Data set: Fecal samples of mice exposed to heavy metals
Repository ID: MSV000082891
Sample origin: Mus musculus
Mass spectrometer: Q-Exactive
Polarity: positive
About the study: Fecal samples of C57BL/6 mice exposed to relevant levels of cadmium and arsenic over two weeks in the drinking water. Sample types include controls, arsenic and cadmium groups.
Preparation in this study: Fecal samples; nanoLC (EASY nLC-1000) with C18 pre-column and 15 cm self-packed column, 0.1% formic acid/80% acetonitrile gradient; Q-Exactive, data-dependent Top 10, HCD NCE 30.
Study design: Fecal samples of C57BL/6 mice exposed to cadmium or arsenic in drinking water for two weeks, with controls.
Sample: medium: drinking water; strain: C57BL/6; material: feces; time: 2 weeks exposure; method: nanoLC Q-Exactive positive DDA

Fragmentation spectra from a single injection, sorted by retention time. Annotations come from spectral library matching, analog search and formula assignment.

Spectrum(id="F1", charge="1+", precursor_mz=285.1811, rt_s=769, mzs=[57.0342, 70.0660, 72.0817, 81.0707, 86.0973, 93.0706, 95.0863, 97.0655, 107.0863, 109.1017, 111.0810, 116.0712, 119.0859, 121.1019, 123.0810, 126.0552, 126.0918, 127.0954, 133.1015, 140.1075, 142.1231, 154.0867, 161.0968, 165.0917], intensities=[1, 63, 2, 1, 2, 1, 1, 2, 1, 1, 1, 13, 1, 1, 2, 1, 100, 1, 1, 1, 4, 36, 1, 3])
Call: Likely formula C14H24N2O4 ([M+H]+, ion C14H25N2O4+). Class: Carboxylic acids and derivatives.
Peaks:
154.0867 C8H12NO2+
126.0918 C7H12NO+
116.0712 C5H10NO2+
70.0660 C4H8N+
Chance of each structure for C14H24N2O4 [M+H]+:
CCC(=O)NC(C(=O)N1CCCC1C(=O)O)C(C)CC (in silico) (0.09)
CCC(=O)NC(CC(C)C)C(=O)N1CCCC1C(=O)O (in silico) (0.04)
other (0.87)

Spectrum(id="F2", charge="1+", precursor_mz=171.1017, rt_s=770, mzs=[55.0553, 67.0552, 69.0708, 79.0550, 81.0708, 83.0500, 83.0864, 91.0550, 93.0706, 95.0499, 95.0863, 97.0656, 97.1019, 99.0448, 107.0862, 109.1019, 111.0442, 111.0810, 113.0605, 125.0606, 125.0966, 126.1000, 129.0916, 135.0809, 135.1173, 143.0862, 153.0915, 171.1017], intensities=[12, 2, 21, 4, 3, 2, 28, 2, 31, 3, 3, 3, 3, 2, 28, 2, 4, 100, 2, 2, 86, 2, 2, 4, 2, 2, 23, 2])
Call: Composition C9H15O3+; not identified further.
Peaks:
171.1017 precursor
153.0915 C9H13O2+
135.0809 C9H11O+
125.0966 C8H13O+
111.0810 C7H11O+
111.0442 C6H7O2+
107.0862 C8H11+
93.0706 C7H9+
83.0864 C6H11+
69.0708 C5H9+
55.0553 C4H7+

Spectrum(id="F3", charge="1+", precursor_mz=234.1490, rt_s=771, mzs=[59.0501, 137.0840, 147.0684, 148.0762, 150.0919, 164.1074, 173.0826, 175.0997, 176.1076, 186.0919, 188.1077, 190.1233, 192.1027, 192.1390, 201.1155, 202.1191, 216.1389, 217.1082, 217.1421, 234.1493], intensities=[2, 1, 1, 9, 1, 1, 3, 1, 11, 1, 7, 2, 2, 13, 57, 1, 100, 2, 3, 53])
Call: Composition C14H20NO2+; not identified further.
Peaks:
234.1493 precursor
216.1389 C14H18NO+
201.1155 C13H15NO+•
192.1390 C12H18NO+
188.1077 C12H14NO+
176.1076 C11H14NO+
148.0762 C9H10NO+

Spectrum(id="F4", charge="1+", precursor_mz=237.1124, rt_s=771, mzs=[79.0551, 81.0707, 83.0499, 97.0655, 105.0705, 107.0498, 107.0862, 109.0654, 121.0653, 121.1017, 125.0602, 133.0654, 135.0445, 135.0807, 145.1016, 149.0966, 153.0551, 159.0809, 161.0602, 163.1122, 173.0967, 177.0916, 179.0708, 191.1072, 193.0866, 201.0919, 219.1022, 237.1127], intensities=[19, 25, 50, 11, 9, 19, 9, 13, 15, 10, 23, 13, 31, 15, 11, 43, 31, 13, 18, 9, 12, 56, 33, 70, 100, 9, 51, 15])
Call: Composition C13H17O4+; not identified further.
Peaks:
237.1127 precursor
219.1022 C13H15O3+
201.0919 C13H13O2+
193.0866 C11H13O3+
191.1072 C12H15O2+
179.0708 C10H11O3+
177.0916 C11H13O2+
173.0967 C12H13O+
163.1122 C11H15O+
161.0602 C10H9O2+
159.0809 C11H11O+
153.0551 C8H9O3+
149.0966 C10H13O+
145.1016 C11H13+
135.0807 C9H11O+
135.0445 C8H7O2+
133.0654 C9H9O+
125.0602 C7H9O2+
121.1017 C9H13+
121.0653 C8H9O+
109.0654 C7H9O+
107.0862 C8H11+
107.0498 C7H7O+
105.0705 C8H9+
97.0655 C6H9O+
83.0499 C5H7O+
81.0707 C6H9+
79.0551 C6H7+

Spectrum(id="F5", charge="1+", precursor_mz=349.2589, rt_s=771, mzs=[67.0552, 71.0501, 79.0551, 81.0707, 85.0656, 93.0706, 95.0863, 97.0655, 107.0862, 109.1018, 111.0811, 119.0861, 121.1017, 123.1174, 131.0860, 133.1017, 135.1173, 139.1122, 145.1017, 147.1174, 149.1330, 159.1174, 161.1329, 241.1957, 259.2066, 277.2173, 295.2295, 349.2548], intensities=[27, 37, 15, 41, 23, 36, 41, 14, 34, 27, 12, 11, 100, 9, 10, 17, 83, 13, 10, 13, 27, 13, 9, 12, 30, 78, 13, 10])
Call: Likely formula C18H36O6 ([M+H]+, ion C18H37O6+). Class: Fatty Acyls.
Peaks:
295.2295 C18H31O3+
277.2173 C18H29O2+
259.2066 C18H27O+
161.1329 C12H17+
159.1174 C12H15+
149.1330 C11H17+
147.1174 C11H15+
145.1017 C11H13+
139.1122 C9H15O+
135.1173 C10H15+
133.1017 C10H13+
131.0860 C10H11+
123.1174 C9H15+
121.1017 C9H13+
119.0861 C9H11+
111.0811 C7H11O+
109.1018 C8H13+
107.0862 C8H11+
97.0655 C6H9O+
95.0863 C7H11+
93.0706 C7H9+
85.0656 C5H9O+
81.0707 C6H9+
79.0551 C6H7+
71.0501 C4H7O+
67.0552 C5H7+
Chance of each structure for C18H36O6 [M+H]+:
9,10,12,13-Tetrahydroxyoctadecanoic acid, CCCCCC(O)C(O)CC(O)C(O)CCCCCCCC(=O)O (0.19)
O=C(O)CCCCCCCC(O)CCC(O)C(O)CCCCCO (in silico) (0.05)
other (0.76)

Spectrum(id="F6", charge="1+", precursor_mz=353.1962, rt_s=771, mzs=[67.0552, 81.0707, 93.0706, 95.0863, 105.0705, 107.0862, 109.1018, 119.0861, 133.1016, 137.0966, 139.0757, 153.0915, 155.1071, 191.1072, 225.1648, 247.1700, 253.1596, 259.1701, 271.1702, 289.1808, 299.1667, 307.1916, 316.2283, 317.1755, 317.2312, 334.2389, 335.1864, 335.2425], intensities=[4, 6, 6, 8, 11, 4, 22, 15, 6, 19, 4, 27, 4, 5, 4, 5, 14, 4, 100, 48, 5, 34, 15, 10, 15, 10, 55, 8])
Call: Likely formula C19H28O6 ([M+H]+, ion C19H29O6+).
Peaks:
335.1864 C19H27O5+
317.1755 C19H25O4+
307.1916 C18H27O4+
299.1667 C19H23O3+
289.1808 C18H25O3+
271.1702 C18H23O2+
259.1701 C17H23O2+
253.1596 C18H21O+
247.1700 C16H23O2+
225.1648 C17H21+
191.1072 C12H15O2+
153.0915 C9H13O2+
139.0757 C8H11O2+
137.0966 C9H13O+
133.1016 C10H13+
119.0861 C9H11+
109.1018 C8H13+
105.0705 C8H9+
95.0863 C7H11+
93.0706 C7H9+
81.0707 C6H9+

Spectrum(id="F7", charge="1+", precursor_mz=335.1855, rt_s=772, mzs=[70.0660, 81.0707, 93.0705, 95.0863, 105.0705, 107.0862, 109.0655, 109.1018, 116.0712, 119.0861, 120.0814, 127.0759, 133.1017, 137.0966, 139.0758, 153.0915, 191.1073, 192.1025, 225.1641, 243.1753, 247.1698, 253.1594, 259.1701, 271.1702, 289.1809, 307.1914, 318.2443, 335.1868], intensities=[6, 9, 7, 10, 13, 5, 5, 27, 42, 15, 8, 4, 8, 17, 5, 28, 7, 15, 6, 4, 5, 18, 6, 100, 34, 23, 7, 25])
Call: Composition C19H27O5+; not identified further.
Peaks:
335.1868 precursor
307.1914 C18H27O4+
289.1809 C18H25O3+
271.1702 C18H23O2+
259.1701 C17H23O2+
253.1594 C18H21O+
247.1698 C16H23O2+
243.1753 C17H23O+
225.1641 C17H21+
191.1073 C12H15O2+
153.0915 C9H13O2+
139.0758 C8H11O2+
137.0966 C9H13O+
133.1017 C10H13+
127.0759 C7H11O2+
119.0861 C9H11+
109.1018 C8H13+
109.0655 C7H9O+
107.0862 C8H11+
105.0705 C8H9+
95.0863 C7H11+
93.0705 C7H9+
81.0707 C6H9+

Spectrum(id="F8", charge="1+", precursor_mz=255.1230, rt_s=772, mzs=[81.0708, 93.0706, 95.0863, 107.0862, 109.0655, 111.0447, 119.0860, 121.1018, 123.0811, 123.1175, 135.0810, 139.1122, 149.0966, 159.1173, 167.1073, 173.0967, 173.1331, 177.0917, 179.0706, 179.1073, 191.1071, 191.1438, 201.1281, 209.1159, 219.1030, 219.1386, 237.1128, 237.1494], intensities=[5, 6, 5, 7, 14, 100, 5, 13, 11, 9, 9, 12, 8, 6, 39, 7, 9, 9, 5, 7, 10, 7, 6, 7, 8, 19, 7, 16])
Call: Tentative composition C13H19O5+.
Peaks:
237.1128 C13H17O4+
219.1030 C13H15O3+
191.1071 C12H15O2+
179.1073 C11H15O2+
179.0706 C10H11O3+
177.0917 C11H13O2+
173.0967 C12H13O+
167.1073 C10H15O2+
159.1173 C12H15+
149.0966 C10H13O+
139.1122 C9H15O+
135.0810 C9H11O+
123.1175 C9H15+
123.0811 C8H11O+
121.1018 C9H13+
119.0860 C9H11+
111.0447 C6H7O2+
109.0655 C7H9O+
107.0862 C8H11+
95.0863 C7H11+
93.0706 C7H9+
81.0708 C6H9+

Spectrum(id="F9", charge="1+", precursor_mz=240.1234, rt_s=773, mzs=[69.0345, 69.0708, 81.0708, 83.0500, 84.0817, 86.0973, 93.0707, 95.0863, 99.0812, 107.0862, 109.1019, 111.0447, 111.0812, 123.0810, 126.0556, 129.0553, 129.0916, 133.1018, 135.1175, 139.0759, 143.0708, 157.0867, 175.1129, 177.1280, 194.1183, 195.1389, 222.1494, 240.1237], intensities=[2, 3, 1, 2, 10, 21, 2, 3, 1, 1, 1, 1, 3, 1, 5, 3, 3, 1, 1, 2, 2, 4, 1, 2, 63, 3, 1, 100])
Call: Likely formula C12H17NO4 ([M+H]+, ion C12H18NO4+). Class: Carboxylic acids and derivatives.
Peaks:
240.1237 precursor
194.1183 C11H16NO2+
157.0867 C8H13O3+
129.0916 C7H13O2+
129.0553 C6H9O3+
126.0556 C6H8NO2+
111.0812 C7H11O+
95.0863 C7H11+
86.0973 C5H12N+
84.0817 C5H10N+
69.0708 C5H9+

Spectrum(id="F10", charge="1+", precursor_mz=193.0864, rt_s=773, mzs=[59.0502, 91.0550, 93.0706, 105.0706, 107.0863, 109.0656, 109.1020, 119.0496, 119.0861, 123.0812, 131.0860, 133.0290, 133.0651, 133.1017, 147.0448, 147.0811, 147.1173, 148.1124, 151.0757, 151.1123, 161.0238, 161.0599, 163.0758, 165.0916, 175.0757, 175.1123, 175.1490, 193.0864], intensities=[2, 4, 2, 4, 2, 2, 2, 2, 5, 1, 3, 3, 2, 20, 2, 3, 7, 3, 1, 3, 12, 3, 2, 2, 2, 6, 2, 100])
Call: Composition C11H13O3+; not identified further. May be an in-source fragment of F4.
Peaks:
193.0864 precursor
175.0757 C11H11O2+
165.0916 C10H13O2+
163.0758 C10H11O2+
161.0599 C10H9O2+
151.0757 C9H11O2+
147.0811 C10H11O+
147.0448 C9H7O2+
133.0651 C9H9O+
133.0290 C8H5O2+
131.0860 C10H11+
123.0812 C8H11O+
119.0861 C9H11+
119.0496 C8H7O+
109.1020 C8H13+
109.0656 C7H9O+
107.0863 C8H11+
105.0706 C8H9+
93.0706 C7H9+
91.0550 C7H7+
59.0502 C3H7O+

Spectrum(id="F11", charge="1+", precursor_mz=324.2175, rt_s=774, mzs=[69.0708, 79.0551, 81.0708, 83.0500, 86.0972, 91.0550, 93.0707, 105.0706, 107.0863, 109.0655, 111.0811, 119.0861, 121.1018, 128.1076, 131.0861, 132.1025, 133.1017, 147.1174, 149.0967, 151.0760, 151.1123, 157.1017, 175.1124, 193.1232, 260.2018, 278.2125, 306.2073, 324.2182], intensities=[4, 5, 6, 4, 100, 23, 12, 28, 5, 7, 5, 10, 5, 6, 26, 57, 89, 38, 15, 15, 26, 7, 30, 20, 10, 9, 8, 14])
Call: Tentative: JA-L-Ile (C18H29NO4, [M+H]+), CCC=CCC1C(=O)CCC1CC(=O)NC(C(=O)O)C(C)CC, or a close isomer. Compound class: Carboxylic acids and derivatives.
Peaks:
324.2182 precursor
306.2073 C18H28NO3+
278.2125 C17H28NO2+
260.2018 C17H26NO+
193.1232 C12H17O2+
175.1124 C12H15O+
151.1123 C10H15O+
149.0967 C10H13O+
147.1174 C11H15+
133.1017 C10H13+
132.1025 C6H14NO2+
131.0861 C10H11+
128.1076 C7H14NO+
121.1018 C9H13+
119.0861 C9H11+
111.0811 C7H11O+
109.0655 C7H9O+
107.0863 C8H11+
105.0706 C8H9+
93.0707 C7H9+
91.0550 C7H7+
86.0972 C5H12N+
83.0500 C5H7O+
81.0708 C6H9+
79.0551 C6H7+
69.0708 C5H9+

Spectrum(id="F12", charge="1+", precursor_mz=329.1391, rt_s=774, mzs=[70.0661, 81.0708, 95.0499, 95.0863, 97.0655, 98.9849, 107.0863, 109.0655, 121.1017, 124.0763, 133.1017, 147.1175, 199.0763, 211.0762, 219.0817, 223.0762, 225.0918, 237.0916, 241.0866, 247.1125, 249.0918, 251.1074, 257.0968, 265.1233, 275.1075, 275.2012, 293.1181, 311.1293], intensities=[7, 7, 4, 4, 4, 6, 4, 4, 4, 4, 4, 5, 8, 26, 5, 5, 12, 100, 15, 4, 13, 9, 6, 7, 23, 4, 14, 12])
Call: Composition C19H21O5+; not identified further. Class: Diarylheptanoids.
Peaks:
311.1293 C19H19O4+
293.1181 C19H17O3+
275.1075 C19H15O2+
265.1233 C18H17O2+
257.0968 C19H13O+
251.1074 C17H15O2+
249.0918 C17H13O2+
241.0866 C15H13O3+
237.0916 C16H13O2+
225.0918 C15H13O2+
223.0762 C15H11O2+
219.0817 C16H11O+
211.0762 C14H11O2+
199.0763 C13H11O2+
147.1175 C11H15+
121.1017 C9H13+
95.0863 C7H11+
81.0708 C6H9+

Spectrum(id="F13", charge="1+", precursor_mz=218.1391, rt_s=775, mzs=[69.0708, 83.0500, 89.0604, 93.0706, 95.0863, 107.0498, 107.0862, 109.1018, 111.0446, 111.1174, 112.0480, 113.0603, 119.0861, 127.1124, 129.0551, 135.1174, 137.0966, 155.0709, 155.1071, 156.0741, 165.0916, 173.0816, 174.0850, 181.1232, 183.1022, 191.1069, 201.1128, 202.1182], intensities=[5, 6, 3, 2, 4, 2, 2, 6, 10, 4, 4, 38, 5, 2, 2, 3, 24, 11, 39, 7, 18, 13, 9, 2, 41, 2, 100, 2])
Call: Likely formula C10H16O4 ([M+NH4]+, ion C10H20NO4+).
Peaks:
201.1128 C10H17O4+
183.1022 C10H15O3+
173.0816 C8H13O4+
165.0916 C10H13O2+
155.1071 C9H15O2+
155.0709 C8H11O3+
137.0966 C9H13O+
119.0861 C9H11+
113.0603 C6H9O2+
111.1174 C8H15+
111.0446 C6H7O2+
109.1018 C8H13+
83.0500 C5H7O+
69.0708 C5H9+

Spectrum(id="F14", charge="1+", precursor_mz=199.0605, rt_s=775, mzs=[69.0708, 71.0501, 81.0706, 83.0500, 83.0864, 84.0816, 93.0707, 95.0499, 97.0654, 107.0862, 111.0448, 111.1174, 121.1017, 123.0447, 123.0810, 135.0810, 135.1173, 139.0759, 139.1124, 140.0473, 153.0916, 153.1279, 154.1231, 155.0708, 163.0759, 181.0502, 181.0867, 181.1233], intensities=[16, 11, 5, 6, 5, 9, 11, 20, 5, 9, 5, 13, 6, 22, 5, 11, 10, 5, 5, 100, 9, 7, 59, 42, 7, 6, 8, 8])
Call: Likely formula C9H10O5 ([M+H]+, ion C9H11O5+).
Peaks:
181.0502 C9H9O4+
155.0708 C8H11O3+
140.0473 C7H8O3+•
123.0447 C7H7O2+
111.0448 C6H7O2+
97.0654 C6H9O+
95.0499 C6H7O+
93.0707 C7H9+
83.0864 C6H11+
83.0500 C5H7O+
81.0706 C6H9+
71.0501 C4H7O+
69.0708 C5H9+
Chance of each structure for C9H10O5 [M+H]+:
Syringic acid, COc1cc(C(=O)O)cc(OC)c1O (0.10)
3-Hydroxy-4,5-dimethoxybenzoic acid, COc1cc(C(=O)O)cc(O)c1OC (0.05)
other (0.85)

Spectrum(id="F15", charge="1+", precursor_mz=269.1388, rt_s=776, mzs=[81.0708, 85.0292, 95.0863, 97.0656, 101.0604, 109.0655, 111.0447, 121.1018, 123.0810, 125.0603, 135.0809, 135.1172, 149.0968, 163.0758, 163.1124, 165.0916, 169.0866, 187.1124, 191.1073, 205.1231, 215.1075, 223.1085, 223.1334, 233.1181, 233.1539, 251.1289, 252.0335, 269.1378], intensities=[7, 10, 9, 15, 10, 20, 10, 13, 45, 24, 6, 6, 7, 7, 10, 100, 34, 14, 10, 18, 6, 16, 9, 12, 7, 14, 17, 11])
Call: Composition C14H21O5+; not identified further.
Peaks:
269.1378 precursor
251.1289 C14H19O4+
233.1181 C14H17O3+
223.1334 C13H19O3+
215.1075 C14H15O2+
205.1231 C13H17O2+
191.1073 C12H15O2+
187.1124 C13H15O+
169.0866 C9H13O3+
165.0916 C10H13O2+
163.1124 C11H15O+
163.0758 C10H11O2+
149.0968 C10H13O+
135.1172 C10H15+
135.0809 C9H11O+
125.0603 C7H9O2+
123.0810 C8H11O+
121.1018 C9H13+
111.0447 C6H7O2+
109.0655 C7H9O+
101.0604 C5H9O2+
97.0656 C6H9O+
95.0863 C7H11+
85.0292 C4H5O2+
81.0708 C6H9+

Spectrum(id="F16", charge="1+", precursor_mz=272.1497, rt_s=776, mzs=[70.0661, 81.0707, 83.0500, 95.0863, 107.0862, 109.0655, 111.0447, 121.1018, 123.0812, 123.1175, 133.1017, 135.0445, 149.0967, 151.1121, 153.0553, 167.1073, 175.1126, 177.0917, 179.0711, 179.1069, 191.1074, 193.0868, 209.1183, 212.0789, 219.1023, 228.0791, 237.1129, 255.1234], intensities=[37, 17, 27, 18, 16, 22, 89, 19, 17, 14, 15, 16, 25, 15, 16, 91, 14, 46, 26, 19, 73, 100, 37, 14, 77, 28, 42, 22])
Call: Composition C13H22NO5+; not identified further.
Peaks:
255.1234 C13H19O5+
237.1129 C13H17O4+
219.1023 C13H15O3+
209.1183 C12H17O3+
193.0868 C11H13O3+
191.1074 C12H15O2+
179.1069 C11H15O2+
179.0711 C10H11O3+
177.0917 C11H13O2+
175.1126 C12H15O+
167.1073 C10H15O2+
153.0553 C8H9O3+
151.1121 C10H15O+
149.0967 C10H13O+
135.0445 C8H7O2+
133.1017 C10H13+
123.1175 C9H15+
123.0812 C8H11O+
121.1018 C9H13+
111.0447 C6H7O2+
109.0655 C7H9O+
107.0862 C8H11+
95.0863 C7H11+
83.0500 C5H7O+
81.0707 C6H9+

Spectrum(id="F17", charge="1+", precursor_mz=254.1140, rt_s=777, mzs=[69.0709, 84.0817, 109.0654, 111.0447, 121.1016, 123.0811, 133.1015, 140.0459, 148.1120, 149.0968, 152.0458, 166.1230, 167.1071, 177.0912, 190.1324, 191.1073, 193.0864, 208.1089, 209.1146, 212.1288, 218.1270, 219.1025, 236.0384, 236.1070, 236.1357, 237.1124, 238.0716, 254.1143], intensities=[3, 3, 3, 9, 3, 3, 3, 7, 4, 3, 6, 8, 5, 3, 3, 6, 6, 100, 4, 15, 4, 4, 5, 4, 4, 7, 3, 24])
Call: Tentative composition C11H16N3O4+.
Peaks:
254.1143 precursor
208.1089 C10H14N3O2+
167.1071 C10H15O2+
166.1230 C10H16NO+
152.0458 C6H6N3O2+
148.1120 C10H14N+
140.0459 C5H6N3O2+
111.0447 C6H7O2+

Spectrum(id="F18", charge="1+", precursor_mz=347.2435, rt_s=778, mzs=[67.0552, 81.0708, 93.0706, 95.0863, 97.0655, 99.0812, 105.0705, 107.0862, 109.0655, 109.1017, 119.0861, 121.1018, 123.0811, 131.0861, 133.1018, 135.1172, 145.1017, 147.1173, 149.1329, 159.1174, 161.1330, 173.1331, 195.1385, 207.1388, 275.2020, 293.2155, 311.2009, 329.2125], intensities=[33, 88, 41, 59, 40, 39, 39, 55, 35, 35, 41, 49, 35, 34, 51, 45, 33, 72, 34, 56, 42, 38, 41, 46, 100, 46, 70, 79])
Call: Likely formula C18H34O6 ([M+H]+, ion C18H35O6+).
Peaks:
275.2020 C18H27O2+
173.1331 C13H17+
161.1330 C12H17+
159.1174 C12H15+
149.1329 C11H17+
147.1173 C11H15+
145.1017 C11H13+
135.1172 C10H15+
133.1018 C10H13+
131.0861 C10H11+
123.0811 C8H11O+
121.1018 C9H13+
119.0861 C9H11+
109.1017 C8H13+
109.0655 C7H9O+
107.0862 C8H11+
105.0705 C8H9+
99.0812 C6H11O+
97.0655 C6H9O+
95.0863 C7H11+
93.0706 C7H9+
81.0708 C6H9+
67.0552 C5H7+

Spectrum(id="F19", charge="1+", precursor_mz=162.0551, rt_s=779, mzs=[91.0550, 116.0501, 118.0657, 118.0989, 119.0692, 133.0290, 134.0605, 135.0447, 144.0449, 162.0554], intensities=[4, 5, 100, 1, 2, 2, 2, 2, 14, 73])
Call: [M+H]+, C9H7NO2, c12ccccc1[nH]cc2C(=O)O, Indole-3-carboxylic acid [level 2]. Class: Organoheterocyclic compounds / Indoles and derivatives.
Peaks:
162.0554 precursor
144.0449 C9H6NO+
134.0605 C8H8NO+
118.0657 C8H8N+
116.0501 C8H6N+
91.0550 C7H7+

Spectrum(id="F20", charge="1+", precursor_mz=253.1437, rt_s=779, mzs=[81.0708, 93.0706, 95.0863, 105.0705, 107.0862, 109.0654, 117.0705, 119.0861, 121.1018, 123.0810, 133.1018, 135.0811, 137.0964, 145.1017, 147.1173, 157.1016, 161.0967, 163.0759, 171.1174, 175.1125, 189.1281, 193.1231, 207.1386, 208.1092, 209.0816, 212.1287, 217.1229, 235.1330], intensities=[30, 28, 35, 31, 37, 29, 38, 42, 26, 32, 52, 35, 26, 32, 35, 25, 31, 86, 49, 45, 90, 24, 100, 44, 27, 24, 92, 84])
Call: Likely formula C14H20O4 ([M+H]+, ion C14H21O4+).
Peaks:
217.1229 C14H17O2+
209.0816 C11H13O4+
207.1386 C13H19O2+
193.1231 C12H17O2+
189.1281 C13H17O+
175.1125 C12H15O+
171.1174 C13H15+
163.0759 C10H11O2+
161.0967 C11H13O+
157.1016 C12H13+
147.1173 C11H15+
145.1017 C11H13+
137.0964 C9H13O+
135.0811 C9H11O+
133.1018 C10H13+
123.0810 C8H11O+
121.1018 C9H13+
119.0861 C9H11+
117.0705 C9H9+
109.0654 C7H9O+
107.0862 C8H11+
105.0705 C8H9+
95.0863 C7H11+
93.0706 C7H9+
81.0708 C6H9+
